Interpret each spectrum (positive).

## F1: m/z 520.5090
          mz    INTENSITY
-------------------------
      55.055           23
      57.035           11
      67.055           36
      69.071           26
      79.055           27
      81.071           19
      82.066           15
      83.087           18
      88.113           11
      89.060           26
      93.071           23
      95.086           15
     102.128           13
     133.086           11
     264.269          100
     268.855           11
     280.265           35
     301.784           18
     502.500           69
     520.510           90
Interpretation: [M+H-H2O]+ of Cer 18:1;O2/16:0, C34H67NO3 (rule-based lipid annotation). Double-bond positions are not determined. Observed at 180 s. CE 40.
Peaks: 55.055: C4H7+ | 57.035: C3H5O+ | 67.055: C5H7+ | 69.071: C5H9+ | 79.055: C6H7+ | 81.071: C6H9+ | 82.066: C5H8N+ | 83.087: C6H11+ | 88.113: C5H14N+ | 93.071: C7H9+ | 95.086: C7H11+ | 102.128: C6H16N+ | 280.265: C18H34NO+ | 502.500: C34H64NO+ loss of H2O | 520.510: C34H66NO2+ precursor

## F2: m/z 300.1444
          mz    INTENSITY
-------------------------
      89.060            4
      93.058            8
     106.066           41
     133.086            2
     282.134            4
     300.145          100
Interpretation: Formula only (level 4): C14H21NO6, [M+H]+. Observed at 180 s. CE 40.
Peaks: 89.060: C4H9O2+ | 93.058: C6H7N+• | 106.066: C7H8N+ | 133.086: C6H13O3+ | 300.145: C14H22NO6+ precursor

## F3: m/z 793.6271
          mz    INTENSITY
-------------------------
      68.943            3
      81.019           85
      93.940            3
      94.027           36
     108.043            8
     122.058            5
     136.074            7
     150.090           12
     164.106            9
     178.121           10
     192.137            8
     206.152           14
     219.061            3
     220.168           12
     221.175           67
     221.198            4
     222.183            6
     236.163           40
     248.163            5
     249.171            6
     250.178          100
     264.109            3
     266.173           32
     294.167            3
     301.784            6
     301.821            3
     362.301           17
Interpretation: No annotation. Observed at 186 s. CE 40.

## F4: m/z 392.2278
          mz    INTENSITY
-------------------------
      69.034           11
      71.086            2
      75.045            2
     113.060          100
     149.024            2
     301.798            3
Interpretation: Ion formula C18H34NO8+; adduct and structure open. Observed at 180 s. CE 40.
Peaks: 69.034: C4H5O+ | 113.060: C6H9O2+

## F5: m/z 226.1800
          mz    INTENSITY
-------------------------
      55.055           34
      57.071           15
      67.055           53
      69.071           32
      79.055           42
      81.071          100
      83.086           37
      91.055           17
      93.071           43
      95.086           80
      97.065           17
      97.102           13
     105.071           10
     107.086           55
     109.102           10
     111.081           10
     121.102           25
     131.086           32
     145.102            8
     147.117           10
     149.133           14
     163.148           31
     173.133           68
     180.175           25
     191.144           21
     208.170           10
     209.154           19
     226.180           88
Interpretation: Level 3: related to the [M+H-H2O]+ ion of Brassylic acid, O=C(O)CCCCCCCCCCCC(=O)O, with +HN -O (-0.9840 Da). That gives C13H24NO2+. The link is tentative. Observed at 185 s. CE 40.
Peaks: 79.055: C6H7+ | 81.071: C6H9+ | 83.086: C6H11+ | 91.055: C7H7+ | 93.071: C7H9+ | 95.086: C7H11+ | 97.065: C6H9O+ | 97.102: C7H13+ | 105.071: C8H9+ | 107.086: C8H11+ | 109.102: C8H13+ | 111.081: C7H11O+ | 121.102: C9H13+ | 131.086: C10H11+ loss of C3H13NO2 | 145.102: C11H13+ loss of C2H11NO2 | 147.117: C11H15+ loss of C2H9NO2 | 149.133: C11H17+ loss of C2H7NO2 | 163.148: C12H19+ loss of CH5NO2 | 173.133: C13H17+ loss of 2 H2O + NH3 | 180.175: C12H22N+ loss of CH2O2 | 191.144: C13H19O+ loss of H2O + NH3 | 209.154: C13H21O2+ loss of NH3 | 226.180: C13H24NO2+ precursor

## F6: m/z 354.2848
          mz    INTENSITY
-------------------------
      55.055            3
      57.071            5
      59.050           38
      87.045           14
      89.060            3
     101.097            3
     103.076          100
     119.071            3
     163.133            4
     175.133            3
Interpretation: C17H40NO6+; most likely C17H36O6 as [M+NH4]+. No structure assigned. Likely class: Organooxygen compounds. Observed at 181 s. CE 40.
Possible structures for C17H36O6 [M+NH4]+ (probability): CCCCOCCOCCOCOCCOCCOCCCC: 38% | something else: 62%
Peaks: 57.071: C4H9+ | 59.050: C3H7O+ | 87.045: C4H7O2+ | 103.076: C5H11O2+

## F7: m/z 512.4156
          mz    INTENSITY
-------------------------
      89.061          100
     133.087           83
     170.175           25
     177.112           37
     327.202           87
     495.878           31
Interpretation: C26H58NO8+; most likely C26H54O8 as [M+NH4]+. No structure assigned. Likely class: Organooxygen compounds. Observed at 183 s. CE 40.
Possible structures for C26H54O8 [M+NH4]+ (probability): Dodecylheptaglycol, CCCCCCCCCCCCOCCOCCOCCOCCOCCOCCOCCO: 30% | CCCCCCCCCCC(C)OCCOCCOCCOCCOCCOCCOCCO (in silico): 5% | something else: 65%
Peaks: 89.061: C4H9O2+ | 133.087: C6H13O3+ | 177.112: C8H17O4+

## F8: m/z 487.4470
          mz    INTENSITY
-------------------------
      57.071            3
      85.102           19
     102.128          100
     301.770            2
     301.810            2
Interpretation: The ion is best explained as C28H59N2O4+. Observed at 180 s. CE 40.
Peaks: 85.102: C6H13+ | 102.128: C6H16N+

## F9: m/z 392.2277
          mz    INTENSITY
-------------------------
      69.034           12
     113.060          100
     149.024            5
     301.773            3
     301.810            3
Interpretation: Ion formula C18H34NO8+; adduct and structure open. Observed at 189 s. CE 40.
Peaks: 69.034: C4H5O+ | 113.060: C6H9O2+ | 149.024: C8H5O3+

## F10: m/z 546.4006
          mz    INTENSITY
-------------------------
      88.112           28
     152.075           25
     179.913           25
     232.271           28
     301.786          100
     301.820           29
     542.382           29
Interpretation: No annotation. Observed at 182 s. CE 40.

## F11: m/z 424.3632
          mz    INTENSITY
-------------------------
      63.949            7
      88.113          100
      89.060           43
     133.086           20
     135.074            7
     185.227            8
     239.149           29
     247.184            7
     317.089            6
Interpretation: Ion formula C22H50NO6+; adduct and structure open. Likely class: Organooxygen compounds. Observed at 188 s. CE 40.
Peaks: 185.227: C13H29+

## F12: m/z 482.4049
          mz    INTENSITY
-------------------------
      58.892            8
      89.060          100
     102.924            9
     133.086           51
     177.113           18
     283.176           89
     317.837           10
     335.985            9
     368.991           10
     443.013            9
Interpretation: C25H56NO7+; most likely C25H52O7 as [M+NH4]+. No structure assigned. Likely class: Organooxygen compounds. Observed at 180 s. CE 40.
Possible structures for C25H52O7 [M+NH4]+ (probability): CCCCCCCCCCCCCOCCOCCOCCOCCOCCOCCO: 28% | CCCCCCCCCCCC(C)OCCOCCOCCOCCOCCOCCO (in silico): 6% | something else: 66%

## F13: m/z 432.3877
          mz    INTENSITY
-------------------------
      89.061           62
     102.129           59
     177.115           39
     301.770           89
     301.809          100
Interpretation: No confident match or formula. Observed at 188 s. CE 40.

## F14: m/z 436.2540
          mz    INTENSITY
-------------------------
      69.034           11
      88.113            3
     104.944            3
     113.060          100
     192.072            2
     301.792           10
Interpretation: C20H38NO9+; most likely C20H34O9 as [M+NH4]+. No structure assigned. Likely class: Carboxylic acids and derivatives. Observed at 187 s. CE 40.
Possible structures for C20H34O9 [M+NH4]+ (probability): C=C(C)C(=O)OCCOCCOCCOCCOCCOCCOC(=O)C(=C)C: 56% | something else: 44%
Peaks: 69.034: C4H5O+ | 113.060: C6H9O2+

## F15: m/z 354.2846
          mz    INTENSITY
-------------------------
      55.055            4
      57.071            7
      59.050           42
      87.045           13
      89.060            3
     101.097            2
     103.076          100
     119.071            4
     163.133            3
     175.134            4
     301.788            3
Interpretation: C17H40NO6+; most likely C17H36O6 as [M+NH4]+. No structure assigned. Likely class: Organooxygen compounds. Observed at 185 s. CE 40.
Possible structures for C17H36O6 [M+NH4]+ (probability): CCCCOCCOCCOCOCCOCCOCCCC: 38% | something else: 62%
Peaks: 57.071: C4H9+ | 59.050: C3H7O+ | 87.045: C4H7O2+ | 103.076: C5H11O2+ | 119.071: C5H11O3+

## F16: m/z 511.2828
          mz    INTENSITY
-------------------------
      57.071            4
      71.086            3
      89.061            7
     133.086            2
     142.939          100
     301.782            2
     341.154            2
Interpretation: Unknown. Observed at 189 s. CE 40.

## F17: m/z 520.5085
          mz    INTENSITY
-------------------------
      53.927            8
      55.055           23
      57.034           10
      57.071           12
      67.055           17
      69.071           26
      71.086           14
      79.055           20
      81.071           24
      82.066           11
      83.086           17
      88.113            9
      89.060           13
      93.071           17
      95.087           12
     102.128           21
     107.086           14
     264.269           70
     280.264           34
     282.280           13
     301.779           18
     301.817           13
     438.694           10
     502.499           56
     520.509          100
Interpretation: Level 3: Cer 18:1;O2/16:0 | C34H67NO3 | [M+H-H2O]+. Observed at 187 s. CE 40.
Peaks: 55.055: C4H7+ | 57.034: C3H5O+ | 57.071: C4H9+ | 67.055: C5H7+ | 69.071: C5H9+ | 71.086: C5H11+ | 79.055: C6H7+ | 81.071: C6H9+ | 82.066: C5H8N+ | 83.086: C6H11+ | 88.113: C5H14N+ | 93.071: C7H9+ | 95.087: C7H11+ | 102.128: C6H16N+ | 107.086: C8H11+ | 282.280: C18H36NO+ | 520.509: C34H66NO2+ precursor

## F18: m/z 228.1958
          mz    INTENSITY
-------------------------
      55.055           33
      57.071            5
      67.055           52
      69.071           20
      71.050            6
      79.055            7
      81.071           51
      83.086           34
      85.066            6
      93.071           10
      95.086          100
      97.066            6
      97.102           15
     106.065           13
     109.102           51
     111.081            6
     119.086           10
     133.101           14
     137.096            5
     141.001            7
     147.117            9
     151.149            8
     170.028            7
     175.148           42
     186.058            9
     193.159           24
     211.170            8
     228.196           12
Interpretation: Ion formula C13H26NO2+; adduct and structure open. Observed at 181 s. CE 40.
Peaks: 55.055: C4H7+ | 57.071: C4H9+ | 67.055: C5H7+ | 69.071: C5H9+ | 71.050: C4H7O+ | 79.055: C6H7+ | 81.071: C6H9+ | 83.086: C6H11+ | 85.066: C5H9O+ | 93.071: C7H9+ | 95.086: C7H11+ | 97.066: C6H9O+ | 97.102: C7H13+ | 106.065: C7H8N+ | 109.102: C8H13+ | 111.081: C7H11O+ | 119.086: C9H11+ | 133.101: C10H13+ loss of C3H13NO2 | 147.117: C11H15+ loss of C2H11NO2 | 151.149: C11H19+ loss of C2H7NO2 | 175.148: C13H19+ loss of 2 H2O + NH3 | 193.159: C13H21O+ loss of H2O + NH3 | 228.196: C13H26NO2+ precursor

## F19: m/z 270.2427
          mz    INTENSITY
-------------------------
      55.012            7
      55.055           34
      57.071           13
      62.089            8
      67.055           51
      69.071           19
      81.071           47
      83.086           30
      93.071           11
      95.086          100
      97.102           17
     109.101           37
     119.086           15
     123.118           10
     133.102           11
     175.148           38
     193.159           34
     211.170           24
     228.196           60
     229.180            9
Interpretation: Ion formula C16H32NO2+; adduct and structure open. Observed at 186 s. CE 40.
Peaks: 55.055: C4H7+ | 57.071: C4H9+ | 67.055: C5H7+ | 69.071: C5H9+ | 81.071: C6H9+ | 83.086: C6H11+ | 93.071: C7H9+ | 95.086: C7H11+ | 97.102: C7H13+ | 109.101: C8H13+ | 119.086: C9H11+ | 123.118: C9H15+ | 133.102: C10H13+ | 175.148: C13H19+ loss of C3H13NO2 | 193.159: C13H21O+ loss of C3H11NO | 211.170: C13H23O2+ loss of C3H9N | 228.196: C13H26NO2+ loss of C3H6

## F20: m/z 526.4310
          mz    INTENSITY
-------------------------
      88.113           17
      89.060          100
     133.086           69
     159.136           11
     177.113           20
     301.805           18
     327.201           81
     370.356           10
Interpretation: C27H60NO8+; most likely C27H56O8 as [M+NH4]+. No structure assigned. Likely class: Organooxygen compounds. Observed at 184 s. CE 40.
Possible structures for C27H56O8 [M+NH4]+ (probability): CCCCCCCCCCCCCOCCOCCOCCOCCOCCOCCOCCO: 19% | CCCCCCCCCCCC(C)OCCOCCOCCOCCOCCOCCOCCO (in silico): 10% | something else: 71%

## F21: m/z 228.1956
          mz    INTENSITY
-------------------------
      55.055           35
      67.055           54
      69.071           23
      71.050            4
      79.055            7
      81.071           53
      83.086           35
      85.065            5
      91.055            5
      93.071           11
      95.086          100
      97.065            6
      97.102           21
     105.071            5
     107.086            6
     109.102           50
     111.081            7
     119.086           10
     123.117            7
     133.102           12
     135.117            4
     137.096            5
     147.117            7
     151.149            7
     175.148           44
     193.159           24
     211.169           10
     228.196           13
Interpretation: Ion formula C13H26NO2+; adduct and structure open. Observed at 185 s. CE 40.
Peaks: 55.055: C4H7+ | 67.055: C5H7+ | 69.071: C5H9+ | 71.050: C4H7O+ | 79.055: C6H7+ | 81.071: C6H9+ | 83.086: C6H11+ | 85.065: C5H9O+ | 91.055: C7H7+ | 93.071: C7H9+ | 95.086: C7H11+ | 97.065: C6H9O+ | 97.102: C7H13+ | 105.071: C8H9+ | 107.086: C8H11+ | 109.102: C8H13+ | 111.081: C7H11O+ | 119.086: C9H11+ | 123.117: C9H15+ | 133.102: C10H13+ loss of C3H13NO2 | 135.117: C10H15+ loss of C3H11NO2 | 147.117: C11H15+ loss of C2H11NO2 | 151.149: C11H19+ loss of C2H7NO2 | 175.148: C13H19+ loss of 2 H2O + NH3 | 193.159: C13H21O+ loss of H2O + NH3 | 228.196: C13H26NO2+ precursor

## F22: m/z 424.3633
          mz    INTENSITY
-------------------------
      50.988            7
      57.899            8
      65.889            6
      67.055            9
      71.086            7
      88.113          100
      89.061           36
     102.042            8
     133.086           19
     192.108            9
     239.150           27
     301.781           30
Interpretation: Ion formula C22H50NO6+; adduct and structure open. Likely class: Organooxygen compounds. Observed at 183 s. CE 40.
Peaks: 67.055: C5H7+ | 71.086: C5H11+ | 239.150: C10H23O6+

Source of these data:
Organism: Homo sapiens; Rickettsia parkeri
MS platform: Thermo Q Exactive HF hybrid Orbitrap
Sample: time: 4 days; material: A549 cells; treatment: Rickettsia parkeri infection; strain: A549
Project: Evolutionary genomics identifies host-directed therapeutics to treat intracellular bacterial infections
